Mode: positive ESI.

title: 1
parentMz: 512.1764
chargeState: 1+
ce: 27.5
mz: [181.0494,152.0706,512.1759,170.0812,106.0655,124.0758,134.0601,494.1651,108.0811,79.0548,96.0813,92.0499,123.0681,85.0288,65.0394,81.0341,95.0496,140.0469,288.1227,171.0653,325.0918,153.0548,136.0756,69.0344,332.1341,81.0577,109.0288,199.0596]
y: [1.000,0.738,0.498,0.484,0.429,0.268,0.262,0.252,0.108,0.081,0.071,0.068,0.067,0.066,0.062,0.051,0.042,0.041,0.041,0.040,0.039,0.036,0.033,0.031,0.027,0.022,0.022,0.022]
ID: C23H30NO12+; most likely C23H29NO12 as [M+H]+. No structure assigned. Likely class: Organooxygen compounds.
Fragment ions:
  m/z 65.0394 C5H5+
  m/z 79.0548 C6H7+
  m/z 81.0341 C5H5O+
  m/z 85.0288 C4H5O2+
  m/z 92.0499 C6H6N+
  m/z 95.0496 C6H7O+
  m/z 96.0813 C6H10N+
  m/z 106.0655 C7H8N+
  m/z 108.0811 C7H10N+
  m/z 124.0758 C7H10NO+
  m/z 134.0601 C8H8NO+
  m/z 152.0706 C8H10NO2+
  m/z 170.0812 C8H12NO3+
  m/z 171.0653 C8H11O4+
  m/z 181.0494 C9H9O4+
  m/z 288.1227 C16H18NO4+
  m/z 494.1651 C23H28NO11+ (loss of H2O)
  m/z 512.1759 precursor
Structure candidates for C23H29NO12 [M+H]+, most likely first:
  0.15 COc1cc(C(=O)OCC2OC(OCc3cnc(C)c(O)c3CO)C(O)C(O)C2O)cc(OC)c1O (in silico)
  0.85 something else

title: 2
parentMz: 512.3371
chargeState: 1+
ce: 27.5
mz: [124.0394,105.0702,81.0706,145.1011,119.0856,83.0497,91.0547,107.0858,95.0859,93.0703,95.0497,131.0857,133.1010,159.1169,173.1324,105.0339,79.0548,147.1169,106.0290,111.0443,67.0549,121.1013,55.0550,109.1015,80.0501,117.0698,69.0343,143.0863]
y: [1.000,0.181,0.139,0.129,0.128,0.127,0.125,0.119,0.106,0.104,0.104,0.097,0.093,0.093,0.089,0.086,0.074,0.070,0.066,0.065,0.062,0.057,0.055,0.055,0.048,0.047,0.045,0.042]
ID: Ion formula C31H46NO5+; adduct and structure open.
Fragment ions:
  m/z 55.0550 C4H7+
  m/z 67.0549 C5H7+
  m/z 69.0343 C4H5O+
  m/z 79.0548 C6H7+
  m/z 80.0501 C5H6N+
  m/z 81.0706 C6H9+
  m/z 83.0497 C5H7O+
  m/z 91.0547 C7H7+
  m/z 93.0703 C7H9+
  m/z 95.0497 C6H7O+
  m/z 95.0859 C7H11+
  m/z 105.0339 C7H5O+
  m/z 105.0702 C8H9+
  m/z 106.0290 C6H4NO+
  m/z 107.0858 C8H11+
  m/z 109.1015 C8H13+
  m/z 111.0443 C6H7O2+
  m/z 117.0698 C9H9+
  m/z 119.0856 C9H11+
  m/z 121.1013 C9H13+
  m/z 124.0394 C6H6NO2+
  m/z 131.0857 C10H11+
  m/z 133.1010 C10H13+
  m/z 143.0863 C11H11+
  m/z 145.1011 C11H13+
  m/z 147.1169 C11H15+
  m/z 159.1169 C12H15+
  m/z 173.1324 C13H17+

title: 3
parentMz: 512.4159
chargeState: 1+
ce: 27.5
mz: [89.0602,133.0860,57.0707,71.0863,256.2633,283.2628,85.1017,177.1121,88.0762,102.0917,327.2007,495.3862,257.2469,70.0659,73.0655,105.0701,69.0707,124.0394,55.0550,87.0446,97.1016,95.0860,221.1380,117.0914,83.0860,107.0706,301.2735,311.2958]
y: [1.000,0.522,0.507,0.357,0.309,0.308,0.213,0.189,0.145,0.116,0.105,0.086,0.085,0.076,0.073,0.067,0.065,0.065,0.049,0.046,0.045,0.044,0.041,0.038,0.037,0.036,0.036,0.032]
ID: Ion formula C26H58NO8+; adduct and structure open. Likely class: Organooxygen compounds.
Fragment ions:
  m/z 55.0550 C4H7+
  m/z 57.0707 C4H9+
  m/z 69.0707 C5H9+
  m/z 71.0863 C5H11+
  m/z 73.0655 C4H9O+
  m/z 85.1017 C6H13+
  m/z 87.0446 C4H7O2+
  m/z 89.0602 C4H9O2+
  m/z 95.0860 C7H11+
  m/z 97.1016 C7H13+
  m/z 105.0701 C8H9+
  m/z 133.0860 C6H13O3+
  m/z 177.1121 C8H17O4+
  m/z 221.1380 C10H21O5+
  m/z 256.2633 C16H34NO+
  m/z 257.2469 C16H33O2+
  m/z 327.2007 C14H31O8+

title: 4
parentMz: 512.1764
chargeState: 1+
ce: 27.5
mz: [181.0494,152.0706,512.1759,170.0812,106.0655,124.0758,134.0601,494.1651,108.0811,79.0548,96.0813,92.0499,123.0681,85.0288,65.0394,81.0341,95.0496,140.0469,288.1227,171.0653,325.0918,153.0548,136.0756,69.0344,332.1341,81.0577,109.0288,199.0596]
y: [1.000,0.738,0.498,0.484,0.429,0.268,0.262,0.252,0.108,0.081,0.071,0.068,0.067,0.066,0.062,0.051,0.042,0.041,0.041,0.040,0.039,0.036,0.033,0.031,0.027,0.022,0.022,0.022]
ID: C23H30NO12+; most likely C23H29NO12 as [M+H]+. No structure assigned. Likely class: Organooxygen compounds.
Fragment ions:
  m/z 65.0394 C5H5+
  m/z 79.0548 C6H7+
  m/z 81.0341 C5H5O+
  m/z 85.0288 C4H5O2+
  m/z 92.0499 C6H6N+
  m/z 95.0496 C6H7O+
  m/z 96.0813 C6H10N+
  m/z 106.0655 C7H8N+
  m/z 108.0811 C7H10N+
  m/z 124.0758 C7H10NO+
  m/z 134.0601 C8H8NO+
  m/z 152.0706 C8H10NO2+
  m/z 170.0812 C8H12NO3+
  m/z 171.0653 C8H11O4+
  m/z 181.0494 C9H9O4+
  m/z 288.1227 C16H18NO4+
  m/z 494.1651 C23H28NO11+ (loss of H2O)
  m/z 512.1759 precursor
Structure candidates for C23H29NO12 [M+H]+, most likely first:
  0.15 COc1cc(C(=O)OCC2OC(OCc3cnc(C)c(O)c3CO)C(O)C(O)C2O)cc(OC)c1O (in silico)
  0.85 something else

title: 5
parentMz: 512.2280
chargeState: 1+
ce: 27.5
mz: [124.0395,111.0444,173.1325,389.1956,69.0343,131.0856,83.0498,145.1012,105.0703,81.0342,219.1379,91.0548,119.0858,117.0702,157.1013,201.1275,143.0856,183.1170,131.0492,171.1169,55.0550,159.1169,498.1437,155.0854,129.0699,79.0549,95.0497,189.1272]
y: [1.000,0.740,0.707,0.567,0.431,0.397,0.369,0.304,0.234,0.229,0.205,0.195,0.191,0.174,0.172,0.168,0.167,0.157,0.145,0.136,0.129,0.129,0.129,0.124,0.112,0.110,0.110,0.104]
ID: C28H34NO8+; most likely C28H33NO8 as [M+H]+. No structure assigned.
Fragment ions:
  m/z 55.0550 C4H7+
  m/z 69.0343 C4H5O+
  m/z 79.0549 C6H7+
  m/z 81.0342 C5H5O+
  m/z 83.0498 C5H7O+
  m/z 91.0548 C7H7+
  m/z 95.0497 C6H7O+
  m/z 105.0703 C8H9+
  m/z 111.0444 C6H7O2+
  m/z 117.0702 C9H9+
  m/z 119.0858 C9H11+
  m/z 124.0395 C6H6NO2+
  m/z 129.0699 C10H9+
  m/z 131.0492 C9H7O+
  m/z 131.0856 C10H11+
  m/z 143.0856 C11H11+
  m/z 145.1012 C11H13+
  m/z 155.0854 C12H11+
  m/z 157.1013 C12H13+
  m/z 159.1169 C12H15+
  m/z 171.1169 C13H15+
  m/z 173.1325 C13H17+
  m/z 183.1170 C14H15+
  m/z 189.1272 C13H17O+
  m/z 201.1275 C14H17O+
  m/z 219.1379 C14H19O2+
  m/z 389.1956 C22H29O6+

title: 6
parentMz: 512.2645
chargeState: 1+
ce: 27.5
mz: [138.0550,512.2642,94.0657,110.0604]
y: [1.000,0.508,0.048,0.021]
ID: Precursor ion composition C29H38NO7+; no structure assigned.
Fragment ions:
  m/z 94.0657 C6H8N+
  m/z 138.0550 C7H8NO2+
  m/z 512.2642 precursor

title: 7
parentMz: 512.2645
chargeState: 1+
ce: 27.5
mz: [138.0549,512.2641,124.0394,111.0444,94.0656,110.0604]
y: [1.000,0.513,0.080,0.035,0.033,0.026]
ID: Precursor ion composition C29H38NO7+; no structure assigned.
Fragment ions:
  m/z 124.0394 C6H6NO2+
  m/z 138.0549 C7H8NO2+
  m/z 512.2641 precursor

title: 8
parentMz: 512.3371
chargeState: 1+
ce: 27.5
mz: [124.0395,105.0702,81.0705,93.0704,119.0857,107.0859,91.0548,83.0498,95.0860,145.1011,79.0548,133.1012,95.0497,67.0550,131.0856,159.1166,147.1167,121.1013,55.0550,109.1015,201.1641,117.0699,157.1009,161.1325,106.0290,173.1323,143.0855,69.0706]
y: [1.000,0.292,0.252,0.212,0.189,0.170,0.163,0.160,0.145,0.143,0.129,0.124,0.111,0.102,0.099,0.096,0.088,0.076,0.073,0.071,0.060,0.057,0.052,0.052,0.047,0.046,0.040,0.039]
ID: Ion formula C31H46NO5+; adduct and structure open.
Fragment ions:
  m/z 55.0550 C4H7+
  m/z 67.0550 C5H7+
  m/z 79.0548 C6H7+
  m/z 81.0705 C6H9+
  m/z 83.0498 C5H7O+
  m/z 91.0548 C7H7+
  m/z 93.0704 C7H9+
  m/z 95.0497 C6H7O+
  m/z 95.0860 C7H11+
  m/z 105.0702 C8H9+
  m/z 106.0290 C6H4NO+
  m/z 107.0859 C8H11+
  m/z 109.1015 C8H13+
  m/z 117.0699 C9H9+
  m/z 119.0857 C9H11+
  m/z 121.1013 C9H13+
  m/z 124.0395 C6H6NO2+
  m/z 131.0856 C10H11+
  m/z 133.1012 C10H13+
  m/z 143.0855 C11H11+
  m/z 145.1011 C11H13+
  m/z 147.1167 C11H15+
  m/z 157.1009 C12H13+
  m/z 159.1166 C12H15+
  m/z 161.1325 C12H17+
  m/z 173.1323 C13H17+
  m/z 201.1641 C15H21+

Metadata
Source given for the study: Scutellaria barbata
Instrument: Q Exactive
Study: Reference metabolome of Scutellaria barbata, several tissues, redundant spectra removed
